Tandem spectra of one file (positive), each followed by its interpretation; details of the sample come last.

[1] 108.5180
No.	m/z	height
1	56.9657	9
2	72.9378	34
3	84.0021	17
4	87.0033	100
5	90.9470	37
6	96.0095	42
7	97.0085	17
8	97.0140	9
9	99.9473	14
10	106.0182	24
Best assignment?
No confident match or formula. Elutes at 8.1 min.

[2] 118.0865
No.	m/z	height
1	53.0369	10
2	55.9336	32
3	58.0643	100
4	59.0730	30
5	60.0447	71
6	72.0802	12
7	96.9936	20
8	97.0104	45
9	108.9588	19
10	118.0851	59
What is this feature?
Composition C5H12NO2+; not identified further. Elutes at 6.9 min.
Peak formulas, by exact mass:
  58.0643 = C3H8N+
  60.0447 = C2H6NO+
  72.0802 = C4H10N+
  118.0851 = precursor

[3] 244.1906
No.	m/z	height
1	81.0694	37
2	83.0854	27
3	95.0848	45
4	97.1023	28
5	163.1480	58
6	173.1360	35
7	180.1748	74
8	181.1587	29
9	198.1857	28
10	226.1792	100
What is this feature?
Likely formula C13H25NO3 ([M+H]+, ion C13H26NO3+). Class: Fatty Acyls. Elutes at 7.8 min.
Peak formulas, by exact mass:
  81.0694 = C6H9+
  83.0854 = C6H11+
  95.0848 = C7H11+
  163.1480 = C12H19+
  180.1748 = C12H22N+
  181.1587 = C12H21O+
  198.1857 = C12H24NO+
  226.1792 = C13H24NO2+
Candidates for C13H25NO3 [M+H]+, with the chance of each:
  13-amino-13-oxotridecanoic acid, NC(=O)CCCCCCCCCCCC(=O)O (in silico), p=0.21
  not listed, p=0.79

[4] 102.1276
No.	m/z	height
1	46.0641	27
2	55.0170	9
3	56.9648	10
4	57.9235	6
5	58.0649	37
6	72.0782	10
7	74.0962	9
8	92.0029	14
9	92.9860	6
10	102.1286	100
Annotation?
Likely formula C6H15N ([M+H]+, ion C6H16N+). Class: Organonitrogen compounds. Elutes at 8.6 min.
Peak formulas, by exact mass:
  46.0641 = C2H8N+
  58.0649 = C3H8N+
  74.0962 = C4H12N+
  102.1286 = precursor
Candidates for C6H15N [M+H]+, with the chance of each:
  hexylamine, CCCCCCN, p=0.39
  Triethylamine, CCN(CC)CC, p=0.24
  N,N-dimethylbutylamine, CCCCN(C)C, p=0.06
  not listed, p=0.31

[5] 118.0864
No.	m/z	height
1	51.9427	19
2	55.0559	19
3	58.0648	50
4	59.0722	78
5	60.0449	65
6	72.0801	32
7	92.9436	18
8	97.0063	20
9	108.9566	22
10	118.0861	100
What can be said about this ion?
Composition C5H12NO2+; not identified further. Elutes at 7.8 min.
Peak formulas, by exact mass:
  58.0648 = C3H8N+
  60.0449 = C2H6NO+
  72.0801 = C4H10N+
  118.0861 = precursor

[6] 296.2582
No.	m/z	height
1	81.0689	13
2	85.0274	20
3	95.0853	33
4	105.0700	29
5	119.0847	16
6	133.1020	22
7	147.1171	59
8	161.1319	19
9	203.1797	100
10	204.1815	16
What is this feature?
Composition C18H34NO2+; not identified further. Elutes at 7.5 min.
Peak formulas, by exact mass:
  81.0689 = C6H9+
  85.0274 = C4H5O2+
  95.0853 = C7H11+
  105.0700 = C8H9+
  119.0847 = C9H11+
  147.1171 = C11H15+
  161.1319 = C12H17+
  203.1797 = C15H23+

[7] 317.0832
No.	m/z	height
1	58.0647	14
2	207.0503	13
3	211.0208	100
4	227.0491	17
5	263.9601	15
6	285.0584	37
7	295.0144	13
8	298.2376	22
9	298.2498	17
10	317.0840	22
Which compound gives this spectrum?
No confident match or formula. Elutes at 6.6 min.

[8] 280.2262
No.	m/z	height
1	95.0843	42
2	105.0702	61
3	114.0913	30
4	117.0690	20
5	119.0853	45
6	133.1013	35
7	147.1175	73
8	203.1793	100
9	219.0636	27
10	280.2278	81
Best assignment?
Composition C17H30NO2+; not identified further. Elutes at 7.6 min.
Peak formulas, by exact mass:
  105.0702 = C8H9+
  114.0913 = C6H12NO+
  117.0690 = C9H9+
  119.0853 = C9H11+
  133.1013 = C10H13+
  147.1175 = C11H15+
  203.1793 = C15H23+
  280.2278 = precursor
Candidates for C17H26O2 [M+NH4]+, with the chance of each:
  caryophyllenyl acetate, C=C1CCC(OC(C)=O)C(C)=CCC2C1CC2(C)C, p=0.20
  C=C1C(OC(C)=O)CC=C(C)CCC2C1CC2(C)C, p=0.05
  not listed, p=0.75

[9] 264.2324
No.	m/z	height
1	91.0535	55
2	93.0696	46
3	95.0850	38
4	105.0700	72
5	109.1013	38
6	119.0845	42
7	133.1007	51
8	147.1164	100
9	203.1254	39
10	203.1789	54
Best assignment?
Composition C17H30NO+; not identified further. Elutes at 7.9 min.
Peak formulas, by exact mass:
  91.0535 = C7H7+
  93.0696 = C7H9+
  95.0850 = C7H11+
  105.0700 = C8H9+
  109.1013 = C8H13+
  119.0845 = C9H11+
  133.1007 = C10H13+
  147.1164 = C11H15+
  203.1789 = C15H23+

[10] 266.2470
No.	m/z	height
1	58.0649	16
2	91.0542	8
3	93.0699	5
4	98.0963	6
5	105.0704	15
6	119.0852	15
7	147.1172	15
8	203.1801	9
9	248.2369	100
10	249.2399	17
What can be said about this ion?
Composition C17H32NO+; not identified further. Elutes at 7.4 min.
Peak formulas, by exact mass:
  58.0649 = C3H8N+
  91.0542 = C7H7+
  93.0699 = C7H9+
  98.0963 = C6H12N+
  105.0704 = C8H9+
  119.0852 = C9H11+
  203.1801 = C15H23+
  248.2369 = C17H30N+

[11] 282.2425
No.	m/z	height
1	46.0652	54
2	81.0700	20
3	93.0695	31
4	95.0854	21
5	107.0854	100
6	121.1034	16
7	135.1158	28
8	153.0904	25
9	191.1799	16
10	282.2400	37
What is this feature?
Composition C17H32NO2+; not identified further. Elutes at 7.0 min.
Peak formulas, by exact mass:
  46.0652 = C2H8N+
  81.0700 = C6H9+
  93.0695 = C7H9+
  95.0854 = C7H11+
  107.0854 = C8H11+
  135.1158 = C10H15+
  153.0904 = C9H13O2+
  191.1799 = C14H23+
  282.2400 = precursor

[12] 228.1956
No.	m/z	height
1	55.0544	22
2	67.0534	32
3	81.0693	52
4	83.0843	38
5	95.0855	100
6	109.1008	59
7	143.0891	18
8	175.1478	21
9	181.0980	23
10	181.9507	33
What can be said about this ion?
Composition C13H26NO2+; not identified further. Elutes at 8.1 min.
Peak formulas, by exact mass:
  55.0544 = C4H7+
  67.0534 = C5H7+
  81.0693 = C6H9+
  95.0855 = C7H11+
  109.1008 = C8H13+
  175.1478 = C13H19+

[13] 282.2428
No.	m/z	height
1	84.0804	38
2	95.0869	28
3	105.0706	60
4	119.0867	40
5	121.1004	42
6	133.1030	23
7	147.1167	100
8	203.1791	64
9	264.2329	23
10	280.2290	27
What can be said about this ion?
Composition C17H32NO2+; not identified further. Elutes at 7.5 min.
Peak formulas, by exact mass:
  84.0804 = C5H10N+
  105.0706 = C8H9+
  121.1004 = C9H13+
  147.1167 = C11H15+
  203.1791 = C15H23+
  264.2329 = C17H30NO+

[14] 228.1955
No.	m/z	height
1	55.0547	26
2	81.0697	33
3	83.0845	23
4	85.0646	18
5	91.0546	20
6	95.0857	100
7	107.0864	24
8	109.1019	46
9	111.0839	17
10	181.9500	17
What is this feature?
Composition C13H26NO2+; not identified further. Elutes at 8.4 min.
Peak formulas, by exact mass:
  55.0547 = C4H7+
  81.0697 = C6H9+
  83.0845 = C6H11+
  85.0646 = C5H9O+
  91.0546 = C7H7+
  95.0857 = C7H11+
  109.1019 = C8H13+

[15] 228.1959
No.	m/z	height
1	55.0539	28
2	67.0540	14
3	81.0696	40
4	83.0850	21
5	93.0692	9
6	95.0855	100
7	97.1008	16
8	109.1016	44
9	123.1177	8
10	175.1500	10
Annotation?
Composition C13H26NO2+; not identified further. Elutes at 8.2 min.
Peak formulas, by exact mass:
  55.0539 = C4H7+
  67.0540 = C5H7+
  81.0696 = C6H9+
  83.0850 = C6H11+
  93.0692 = C7H9+
  95.0855 = C7H11+
  97.1008 = C7H13+
  109.1016 = C8H13+

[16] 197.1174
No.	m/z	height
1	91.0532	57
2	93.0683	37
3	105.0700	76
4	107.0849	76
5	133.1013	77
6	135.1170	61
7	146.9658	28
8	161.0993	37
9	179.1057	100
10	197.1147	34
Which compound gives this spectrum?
Likely formula C11H16O3 ([M+H]+, ion C11H17O3+). Elutes at 6.3 min.
Peak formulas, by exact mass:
  91.0532 = C7H7+
  105.0700 = C8H9+
  107.0849 = C8H11+
  133.1013 = C10H13+
  135.1170 = C10H15+
  179.1057 = C11H15O2+
  197.1147 = precursor
Candidates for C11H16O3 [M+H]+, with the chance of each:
  Loliolide, CC1(C)CC(O)CC2(C)OC(=O)C=C12, p=0.48
  2-hydroxy-8-methyl-10-oxatricyclo[5.4.0.04,8]undecan-9-one, CC12C(=O)OCC3C(O)CC1CCC32, p=0.08
  8-hydroxy-5,5-dimethyl-4-oxatricyclo[5.2.1.02,6]decan-3-one, CC1(C)OC(=O)C2C3CC(O)C(C3)C21, p=0.06
  CC(C)(O)C1C2CC3OC(=O)C1C3C2, p=0.03
  not listed, p=0.35

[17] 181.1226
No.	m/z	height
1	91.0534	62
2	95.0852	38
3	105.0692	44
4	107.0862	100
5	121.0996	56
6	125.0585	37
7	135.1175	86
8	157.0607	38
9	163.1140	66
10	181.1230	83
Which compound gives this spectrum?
Likely formula C11H16O2 ([M+H]+, ion C11H17O2+). Elutes at 8.0 min.
Peak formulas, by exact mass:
  91.0534 = C7H7+
  95.0852 = C7H11+
  105.0692 = C8H9+
  107.0862 = C8H11+
  125.0585 = C7H9O2+
  135.1175 = C10H15+
  181.1230 = precursor
Candidates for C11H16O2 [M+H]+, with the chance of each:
  Dihydroactinidiolide, CC1(C)CCCC2(C)OC(=O)C=C12, p=0.13
  not listed, p=0.87

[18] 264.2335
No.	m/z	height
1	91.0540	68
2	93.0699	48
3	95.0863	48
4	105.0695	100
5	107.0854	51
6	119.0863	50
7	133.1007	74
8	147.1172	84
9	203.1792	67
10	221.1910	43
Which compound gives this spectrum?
Composition C17H30NO+; not identified further. Elutes at 7.9 min.
Peak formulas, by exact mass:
  91.0540 = C7H7+
  93.0699 = C7H9+
  95.0863 = C7H11+
  105.0695 = C8H9+
  107.0854 = C8H11+
  133.1007 = C10H13+
  147.1172 = C11H15+
  203.1792 = C15H23+

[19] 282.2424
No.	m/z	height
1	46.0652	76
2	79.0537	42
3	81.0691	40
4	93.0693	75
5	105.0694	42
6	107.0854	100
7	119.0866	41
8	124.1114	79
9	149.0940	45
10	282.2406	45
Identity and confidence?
Composition C17H32NO2+; not identified further. Elutes at 7.2 min.
Peak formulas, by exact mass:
  46.0652 = C2H8N+
  79.0537 = C6H7+
  81.0691 = C6H9+
  93.0693 = C7H9+
  105.0694 = C8H9+
  107.0854 = C8H11+
  124.1114 = C8H14N+
  282.2406 = precursor
Candidates, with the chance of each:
  3,7,11-Trimethyl-2,6,10-dodecatrienyl acetate, CC(=O)OCC=C(C)CCC=C(C)CCC=C(C)C as [M+NH4]+, p=0.07
  CC1(C)OC2(C3CCCC3)CCC1C(N)(CCCO)C2 as [M+H]+, p=0.03
  not listed, p=0.90

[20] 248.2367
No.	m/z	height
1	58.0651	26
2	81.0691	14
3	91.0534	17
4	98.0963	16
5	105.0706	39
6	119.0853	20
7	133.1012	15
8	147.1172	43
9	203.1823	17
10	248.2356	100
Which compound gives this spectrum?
Composition C17H30N+; not identified further. Elutes at 7.4 min.
Peak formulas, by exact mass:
  58.0651 = C3H8N+
  81.0691 = C6H9+
  91.0534 = C7H7+
  98.0963 = C6H12N+
  105.0706 = C8H9+
  119.0853 = C9H11+
  133.1012 = C10H13+
  147.1172 = C11H15+
  248.2356 = precursor

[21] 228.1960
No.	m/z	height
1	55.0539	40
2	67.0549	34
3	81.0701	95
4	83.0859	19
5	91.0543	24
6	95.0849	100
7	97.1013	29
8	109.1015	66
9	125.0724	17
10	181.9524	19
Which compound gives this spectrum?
Composition C13H26NO2+; not identified further. Elutes at 8.4 min.
Peak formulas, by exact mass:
  55.0539 = C4H7+
  67.0549 = C5H7+
  81.0701 = C6H9+
  83.0859 = C6H11+
  91.0543 = C7H7+
  95.0849 = C7H11+
  97.1013 = C7H13+
  109.1015 = C8H13+

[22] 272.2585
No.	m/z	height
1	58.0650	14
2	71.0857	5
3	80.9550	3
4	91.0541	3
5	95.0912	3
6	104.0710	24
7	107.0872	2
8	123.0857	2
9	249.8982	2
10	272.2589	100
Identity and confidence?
Likely formula C16H33NO2 ([M+H]+, ion C16H34NO2+). Class: Carboxylic acids and derivatives. Elutes at 8.6 min.
Peak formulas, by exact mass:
  58.0650 = C3H8N+
  71.0857 = C5H11+
  91.0541 = C7H7+
  104.0710 = C4H10NO2+
  272.2589 = precursor
Candidates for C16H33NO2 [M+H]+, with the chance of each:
  2-(Dodecyldimethylammonio)acetate, CCCCCCCCCCCC[N+](C)(C)CC(=O)[O-], p=0.47
  dodecyl 2-(dimethylamino)acetate, CCCCCCCCCCCCOC(=O)CN(C)C, p=0.04
  delmopinol, CCCC(CCC)CCCC1COCCN1CCO, p=0.03
  not listed, p=0.46

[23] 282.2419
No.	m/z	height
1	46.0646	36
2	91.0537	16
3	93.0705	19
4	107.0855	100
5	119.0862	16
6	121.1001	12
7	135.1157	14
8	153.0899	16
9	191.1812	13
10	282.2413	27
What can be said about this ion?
Composition C17H32NO2+; not identified further. Elutes at 7.1 min.
Peak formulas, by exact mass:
  46.0646 = C2H8N+
  91.0537 = C7H7+
  93.0705 = C7H9+
  107.0855 = C8H11+
  119.0862 = C9H11+
  121.1001 = C9H13+
  135.1157 = C10H15+
  153.0899 = C9H13O2+
  282.2413 = precursor

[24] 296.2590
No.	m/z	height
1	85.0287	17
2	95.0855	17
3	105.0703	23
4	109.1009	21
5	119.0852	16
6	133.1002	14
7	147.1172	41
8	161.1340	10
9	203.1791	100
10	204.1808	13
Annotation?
Composition C18H34NO2+; not identified further. Elutes at 7.5 min.
Peak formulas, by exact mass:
  85.0287 = C4H5O2+
  95.0855 = C7H11+
  105.0703 = C8H9+
  109.1009 = C8H13+
  119.0852 = C9H11+
  133.1002 = C10H13+
  147.1172 = C11H15+
  203.1791 = C15H23+

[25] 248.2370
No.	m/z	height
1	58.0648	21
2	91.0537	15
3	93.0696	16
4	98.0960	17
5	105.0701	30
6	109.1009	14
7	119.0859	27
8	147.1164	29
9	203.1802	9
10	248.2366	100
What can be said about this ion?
Composition C17H30N+; not identified further. Elutes at 7.4 min.
Peak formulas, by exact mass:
  58.0648 = C3H8N+
  91.0537 = C7H7+
  93.0696 = C7H9+
  98.0960 = C6H12N+
  105.0701 = C8H9+
  109.1009 = C8H13+
  119.0859 = C9H11+
  147.1164 = C11H15+
  203.1802 = C15H23+
  248.2366 = precursor

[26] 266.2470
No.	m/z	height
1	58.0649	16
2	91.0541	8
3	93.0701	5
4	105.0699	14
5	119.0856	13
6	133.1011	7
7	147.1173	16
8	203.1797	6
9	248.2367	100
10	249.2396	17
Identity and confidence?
Composition C17H32NO+; not identified further. Elutes at 7.4 min.
Peak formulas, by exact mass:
  58.0649 = C3H8N+
  91.0541 = C7H7+
  93.0701 = C7H9+
  105.0699 = C8H9+
  119.0856 = C9H11+
  133.1011 = C10H13+
  203.1797 = C15H23+
  248.2367 = C17H30N+

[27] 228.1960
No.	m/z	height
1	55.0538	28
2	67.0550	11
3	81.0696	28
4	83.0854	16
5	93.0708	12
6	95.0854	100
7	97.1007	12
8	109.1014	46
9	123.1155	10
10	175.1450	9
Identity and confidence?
Composition C13H26NO2+; not identified further. Elutes at 8.2 min.
Peak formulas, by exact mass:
  55.0538 = C4H7+
  67.0550 = C5H7+
  81.0696 = C6H9+
  83.0854 = C6H11+
  95.0854 = C7H11+
  97.1007 = C7H13+
  109.1014 = C8H13+

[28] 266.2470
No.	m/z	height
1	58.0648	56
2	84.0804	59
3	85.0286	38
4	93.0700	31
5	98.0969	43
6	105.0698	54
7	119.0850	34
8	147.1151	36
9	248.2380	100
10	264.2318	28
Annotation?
Composition C17H32NO+; not identified further. Elutes at 7.5 min.
Peak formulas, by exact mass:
  58.0648 = C3H8N+
  84.0804 = C5H10N+
  93.0700 = C7H9+
  98.0969 = C6H12N+
  105.0698 = C8H9+
  119.0850 = C9H11+
  248.2380 = C17H30N+

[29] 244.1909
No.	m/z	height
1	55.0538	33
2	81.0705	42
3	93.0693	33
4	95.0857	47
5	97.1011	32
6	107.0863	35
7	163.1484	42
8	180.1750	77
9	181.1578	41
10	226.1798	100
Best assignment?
Likely formula C13H25NO3 ([M+H]+, ion C13H26NO3+). Class: Fatty Acyls. Elutes at 7.8 min.
Peak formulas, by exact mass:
  55.0538 = C4H7+
  81.0705 = C6H9+
  93.0693 = C7H9+
  95.0857 = C7H11+
  97.1011 = C7H13+
  163.1484 = C12H19+
  180.1750 = C12H22N+
  181.1578 = C12H21O+
  226.1798 = C13H24NO2+
Candidates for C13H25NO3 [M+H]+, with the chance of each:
  13-amino-13-oxotridecanoic acid, NC(=O)CCCCCCCCCCCC(=O)O (in silico), p=0.21
  not listed, p=0.79

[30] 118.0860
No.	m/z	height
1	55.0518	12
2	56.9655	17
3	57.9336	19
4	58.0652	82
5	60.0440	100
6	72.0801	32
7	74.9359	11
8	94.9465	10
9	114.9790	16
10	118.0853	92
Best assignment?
Composition C5H12NO2+; not identified further. Elutes at 8.6 min.
Peak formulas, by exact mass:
  58.0652 = C3H8N+
  60.0440 = C2H6NO+
  72.0801 = C4H10N+
  118.0853 = precursor

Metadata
Sample origin: Dictyotales
MS platform: UHPLC-ESI-MS qTof
Preparation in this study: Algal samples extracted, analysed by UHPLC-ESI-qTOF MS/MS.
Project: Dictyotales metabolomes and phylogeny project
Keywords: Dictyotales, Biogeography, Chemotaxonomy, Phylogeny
